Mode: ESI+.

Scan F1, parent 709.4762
top, >50%: m/z 134.9818 [CH5NaO4P+]; 597.4854
high, 20-50%: m/z 598.4888; 709.4787 [C38H71NaO8P+ (precursor)]
mid, 5-20%: m/z 81.0700 [C6H9+]; 83.0856 [C6H11+]; 95.0856 [C7H11+]; 109.1012 [C8H13+]; 575.5030; 576.5079; 599.4995 [C37H68NaO4+]
low, <5%: m/z 79.0544; 85.1013; 93.0699 [C7H9+]; 97.1013; 121.1011; 123.1168 [C9H15+]; 453.2370 [C22H39NaO6P+]
Which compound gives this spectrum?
Ion C38H71NaO8P+, likely [M+Na]+ of C38H71O8P; structure open. Likely class: Glycerophospholipids. tR 6.7 min.
Candidates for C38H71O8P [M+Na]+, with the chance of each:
  CCCCCC=CCC=CCCCCCCCC(=O)OC(COC(=O)CCCCCCCCCCCCCCC)COP(=O)(O)OC (0.30)
  CCCCCC=CCC=CCCCCCCCC(=O)OCC(COP(=O)(O)OC)OC(=O)CCCCCCCCCCCCCCC (in silico) (0.05)
  CCCCCCC=CCC=CCCCCCCCC(=O)OC(COC(=O)CCCCCCCCCCCCCC)COP(=O)(O)OC (0.04)
  CCCCCC=CCC=CCCCCCCCCCC(=O)OC(COC(=O)CCCCCCCCCCCCC)COP(=O)(O)OC (0.03)
  other (0.58)

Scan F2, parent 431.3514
top, >50%: m/z 167.0704 [C9H11O3+]
high, 20-50%: m/z 431.3515 [C28H47O3+ (precursor)]
mid, 5-20%: m/z 81.0708 [C6H9+]; 85.1015 [C6H13+]; 95.0868; 119.0859 [C9H11+]; 135.0823; 151.0755 [C9H11O2+]; 165.0548 [C9H9O3+]; 165.0910 [C10H13O2+]; 168.0737; 177.0936; 179.0733; 189.0940; 193.0859 [C11H13O3+]; 203.1095; 207.1019 [C12H15O3+]; 221.1210
What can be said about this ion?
Composition C28H47O3+; not identified further. tR 6.6 min.
Candidates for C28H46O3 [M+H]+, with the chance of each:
  CC(=CCC1=C(O)C(C)=C(C)C(=O)C1=O)CCCC(C)CCCC(C)CCCC(C)C (0.12)
  CC1=C(C)C2=C(CCC(C)(CCCC(C)CCCC(C)CCCC(C)C)O2)C(=O)C1=O (0.03)
  Cc1c(O)cc2c(c1C)OC(C)(CCCC(C)CCCC(C)CCCC(C)C)CC2=O (0.03)
  other (0.82)

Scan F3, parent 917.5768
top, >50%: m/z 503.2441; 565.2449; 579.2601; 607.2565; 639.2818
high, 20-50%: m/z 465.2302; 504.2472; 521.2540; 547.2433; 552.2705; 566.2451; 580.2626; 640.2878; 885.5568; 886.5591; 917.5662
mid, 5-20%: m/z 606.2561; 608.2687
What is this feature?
Unassigned. tR 6.8 min.

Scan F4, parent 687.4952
top, >50%: m/z 575.5036 [C37H67O4+]; 576.5071
high, 20-50%: m/z 81.0701 [C6H9+]; 95.0855 [C7H11+]; 109.1013 [C8H13+]
mid, 5-20%: m/z 79.0546 [C6H7+]; 83.0857 [C6H11+]; 85.1013 [C6H13+]; 93.0699 [C7H9+]; 97.1013 [C7H13+]; 107.0854 [C8H11+]; 121.1010 [C9H13+]; 123.1169 [C9H15+]; 133.1028; 169.0262 [C4H10O5P+]; 313.2723 [C19H37O3+]; 447.3465 [C28H47O4+]; 577.5126
What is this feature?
Ion C38H72O8P+, likely [M+H]+ of C38H71O8P; structure open. tR 6.5 min.
Candidates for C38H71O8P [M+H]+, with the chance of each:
  CCCCCC=CCC=CCCCCCCCC(=O)OC(COC(=O)CCCCCCCCCCCCCCC)COP(=O)(O)OC (0.30)
  CCCCCC=CCC=CCCCCCCCC(=O)OCC(COP(=O)(O)OC)OC(=O)CCCCCCCCCCCCCCC (in silico) (0.05)
  other (0.65)

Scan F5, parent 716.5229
top, >50%: m/z 81.0701 [C6H9+]; 95.0856 [C7H11+]; 575.5043 [C37H67O4+]
high, 20-50%: m/z 79.0551 [C6H7+]; 83.0865 [C6H11+]; 93.0709 [C7H9+]; 101.0610; 109.1023 [C8H13+]; 121.1026; 123.1184; 576.5051; 587.5026 [C38H67O4+]; 588.5203; 589.5239; 600.5203; 601.5121; 602.5302 [C35H73NO4P+]; 603.5441
What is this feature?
Composition C39H75NO8P+; not identified further. Likely class: Glycerophospholipids. tR 6.2 min.

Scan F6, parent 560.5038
top, >50%: m/z 262.2526 [C18H32N+]
high, 20-50%: m/z 263.2562
mid, 5-20%: m/z 94.0651 [C6H8N+]; 250.2527 [C17H32N+]; 280.2630 [C18H34NO+]; 542.4933 [C36H64NO2+ (H2O lost)]
low, <5%: m/z 79.0544; 81.0700 [C6H9+]; 82.0653; 91.0542; 93.0699; 95.0855; 105.0700; 119.0856; 121.1012; 133.1010; 281.2663; 543.4974
Annotation?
Ion C36H66NO3+, likely [M+H]+ of C36H65NO3; structure open. Likely class: Sphingolipids. tR 6.7 min.

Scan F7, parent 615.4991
top, >50%: m/z 615.4992 [C39H67O5+ (precursor)]
high, 20-50%: m/z 81.0701 [C6H9+]; 95.0856 [C7H11+]
mid, 5-20%: m/z 79.0545 [C6H7+]; 83.0857 [C6H11+]; 93.0699 [C7H9+]; 97.1013 [C7H13+]; 105.0698 [C8H9+]; 107.0855 [C8H11+]; 109.1013 [C8H13+]; 119.0855 [C9H11+]; 121.1014 [C9H13+]; 131.0857 [C10H11+]; 133.1028; 135.1168 [C10H15+]; 145.1028; 147.1169 [C11H15+]; 597.4892 [C39H65O4+ (H2O lost)]
Identity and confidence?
Composition C39H67O5+; not identified further. tR 6.4 min.

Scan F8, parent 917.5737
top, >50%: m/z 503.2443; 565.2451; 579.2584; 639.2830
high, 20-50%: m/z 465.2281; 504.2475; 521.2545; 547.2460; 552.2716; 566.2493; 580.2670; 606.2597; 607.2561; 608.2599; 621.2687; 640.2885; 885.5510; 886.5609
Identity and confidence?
No confident match or formula. tR 6.7 min.

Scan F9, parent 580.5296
top, >50%: m/z 264.2682 [C18H34N+]; 282.2786 [C18H36NO+]; 300.2889 [C18H38NO2+]; 562.5195 [C36H68NO3+ (H2O lost)]; 563.5229
high, 20-50%: m/z 81.0700 [C6H9+]; 95.0855 [C7H11+]; 283.2822; 318.3003 [C18H40NO3+]
mid, 5-20%: m/z 83.0856 [C6H11+]; 109.1012 [C8H13+]; 121.1012 [C9H13+]; 252.2680 [C17H34N+]; 265.2550; 265.2763; 301.2924; 544.5094 [C36H66NO2+ (2 H2O lost)]; 580.5295 [C36H70NO4+ (precursor)]
What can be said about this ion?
Ion C36H70NO4+, likely [M+H]+ of C36H69NO4; structure open. tR 6.8 min.

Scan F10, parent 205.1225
top, >50%: m/z 205.1225 [C13H17O2+ (precursor)]
mid, 5-20%: m/z 149.0962 [C10H13O+ (C3H4O lost)]; 159.1167 [C12H15+ (CH2O2 lost)]; 166.0500; 177.1300; 187.1119 [C13H15O+ (H2O lost)]; 190.0988 [C12H14O2+•]
low, <5%: m/z 116.0541; 124.0882; 135.0819; 138.0561; 149.1338; 150.1014; 161.0964 [C11H13O+ (C2H4O lost)]; 163.1252; 165.1156; 172.0903; 188.1175
Identity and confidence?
Composition C13H17O2+; not identified further. tR 6.2 min.
Candidates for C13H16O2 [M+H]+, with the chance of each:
  2,5,7,8-tetramethyl-2H-chromen-6-ol, Cc1c(C)c2c(c(C)c1O)C=CC(C)O2 (0.19)
  other (0.81)

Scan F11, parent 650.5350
top, >50%: m/z 81.0700 [C6H9+]; 95.0855 [C7H11+]; 337.2735 [C21H37O3+]
high, 20-50%: m/z 93.0698 [C7H9+]; 107.0857 [C8H11+]; 109.1013 [C8H13+]; 121.1011 [C9H13+]; 135.1170 [C10H15+]; 261.2249; 335.2631 [C24H33N+•]; 338.2826 [C24H36N+]; 339.2888 [C21H39O3+]; 353.2686 [C21H37O4+]; 582.4866 [C38H64NO3+ (CH8O3 lost)]; 583.4872; 615.5030 [C39H67O5+ (H2O + NH3 lost)]
mid, 5-20%: m/z 83.0865 [C6H11+]; 147.1187
Best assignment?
Tentative composition C39H72NO6+. This ion alone may not settle the call. tR 6.7 min.

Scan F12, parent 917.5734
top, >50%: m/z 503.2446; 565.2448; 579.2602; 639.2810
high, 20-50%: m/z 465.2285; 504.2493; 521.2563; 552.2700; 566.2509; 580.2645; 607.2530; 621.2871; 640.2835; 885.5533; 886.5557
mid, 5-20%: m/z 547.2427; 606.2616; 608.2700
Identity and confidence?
No annotation. tR 6.6 min.

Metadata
Source: Zea mays
Instrument: Q-Exactive
Preparation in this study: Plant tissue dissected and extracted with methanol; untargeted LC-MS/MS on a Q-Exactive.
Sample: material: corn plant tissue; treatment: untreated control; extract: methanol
Dataset: Corn-Bacillus Interaction V
Repository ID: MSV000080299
